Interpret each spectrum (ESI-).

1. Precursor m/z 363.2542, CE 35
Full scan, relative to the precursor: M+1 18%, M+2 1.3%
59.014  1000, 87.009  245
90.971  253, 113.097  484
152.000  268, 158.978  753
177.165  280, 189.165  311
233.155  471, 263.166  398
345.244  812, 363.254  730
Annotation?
Likely formula C22H36O4 ([M-H]-, ion C22H35O4-). Estimated probability 0.93. Observed at 10.3 min.
Fragment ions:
  363.254 precursor
  345.244 C22H33O3- (H2O lost)
  263.166 C16H23O3-
  233.155 C15H21O2-
  189.165 C14H21-
  177.165 C13H21-
  113.097 C7H13O-
  87.009 C3H3O3-
  59.014 C2H3O2-

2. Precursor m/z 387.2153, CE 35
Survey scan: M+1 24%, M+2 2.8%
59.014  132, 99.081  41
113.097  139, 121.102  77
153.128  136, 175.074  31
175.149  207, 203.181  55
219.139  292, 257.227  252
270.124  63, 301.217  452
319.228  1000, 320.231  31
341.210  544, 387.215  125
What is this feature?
Composition C21H32NaO5-; not identified further. This ion alone may not settle the call. Estimated probability 0.97. Observed at 10.5 min.
Fragment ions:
  387.215 precursor
  341.210 C20H30NaO3- (CH2O2 lost)
  319.228 C20H31O3- (CHNaO2 lost)
  301.217 C20H29O2- (CH3NaO3 lost)
  257.227 C19H29-
  219.139 C14H19O2-
  203.181 C15H23-
  175.149 C13H19-
  153.128 C10H17O-
  121.102 C9H13-
  113.097 C7H13O-
  99.081 C6H11O-
  59.014 C2H3O2-

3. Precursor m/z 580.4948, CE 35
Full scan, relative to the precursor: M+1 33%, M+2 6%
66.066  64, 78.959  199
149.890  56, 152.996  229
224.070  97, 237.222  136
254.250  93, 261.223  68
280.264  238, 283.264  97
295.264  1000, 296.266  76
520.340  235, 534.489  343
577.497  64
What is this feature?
Composition C35H66NO5-; not identified further. Estimated probability 1.00. Observed at 11.7 min.
Fragment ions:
  534.489 C34H64NO3- (CH2O2 lost)
  295.264 C19H35O2-
  283.264 C18H35O2-
  280.264 C18H34NO-
  261.223 C18H29O-
  237.222 C16H29O-

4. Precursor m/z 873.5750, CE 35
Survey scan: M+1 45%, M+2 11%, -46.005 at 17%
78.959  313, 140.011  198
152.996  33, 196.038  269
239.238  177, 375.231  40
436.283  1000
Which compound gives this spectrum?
Composition C42H87N2O12P2-; not identified further. Likely class: Glycerophospholipids. Estimated probability 0.98. Observed at 11.6 min.
Fragment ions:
  436.283 C21H43NO6P-
  375.231 C19H36O5P-
  239.238 C16H31O-
  196.038 C5H11NO5P-
  140.011 C2H7NO4P-
  78.959 O3P-

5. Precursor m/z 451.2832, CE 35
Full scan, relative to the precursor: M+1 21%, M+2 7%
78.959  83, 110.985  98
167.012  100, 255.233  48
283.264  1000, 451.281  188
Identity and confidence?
Composition C22H44O7P-; not identified further. Estimated probability 1.00. Observed at 11.7 min.
Fragment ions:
  451.281 precursor
  283.264 C18H35O2-
  255.233 C16H31O2-
  167.012 C4H8O5P-
  110.985 CH4O4P-
  78.959 O3P-

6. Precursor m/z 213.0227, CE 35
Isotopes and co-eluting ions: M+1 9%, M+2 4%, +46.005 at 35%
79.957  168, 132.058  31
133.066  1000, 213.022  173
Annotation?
Likely formula C9H10O4S ([M-H]-, ion C9H9O4S-). Likely class: Organic sulfuric acids and derivatives. Estimated probability 1.00. Observed at 11.9 min.
Fragment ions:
  213.022 precursor
  133.066 C9H9O- (SO3 lost)
Ranked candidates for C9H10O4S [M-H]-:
  (4-prop-1-enylphenyl) hydrogen sulfate, CC=Cc1ccc(OS(=O)(=O)O)cc1 (in silico), p=0.13
  not listed, p=0.87

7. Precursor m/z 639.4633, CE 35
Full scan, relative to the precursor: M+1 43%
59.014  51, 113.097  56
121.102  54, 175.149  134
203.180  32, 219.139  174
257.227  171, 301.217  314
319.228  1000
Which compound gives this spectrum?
Composition C40H63O6-; not identified further. Likely class: Fatty Acyls. Estimated probability 1.00. Observed at 10.5 min.
Fragment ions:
  319.228 C20H31O3-
  301.217 C20H29O2-
  257.227 C19H29-
  219.139 C14H19O2-
  175.149 C13H19-
  121.102 C9H13-
  113.097 C7H13O-
  59.014 C2H3O2-

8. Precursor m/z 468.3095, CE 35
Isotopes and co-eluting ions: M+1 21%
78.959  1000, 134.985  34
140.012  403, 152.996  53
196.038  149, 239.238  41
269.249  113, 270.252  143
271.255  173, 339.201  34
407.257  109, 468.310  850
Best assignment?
Best ion formula, uncertain: C22H47NO7P-. Estimated probability 0.51. Observed at 11.6 min.
Fragment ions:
  468.310 precursor
  407.257 C20H40O6P- (C2H7NO lost)
  239.238 C16H31O-
  196.038 C5H11NO5P-
  152.996 C3H6O5P-
  140.012 C2H7NO4P-
  78.959 O3P-

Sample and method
Organism or sample type: Homo sapiens
MS platform: Thermo Fusion Tribrid Orbitrap
Material: colon biopsy
Clinical group: ulcerative colitis
Treatment: before FMT-AID
Sample metadata: factor: Pre-FMT; sample source: Biopsy
Title: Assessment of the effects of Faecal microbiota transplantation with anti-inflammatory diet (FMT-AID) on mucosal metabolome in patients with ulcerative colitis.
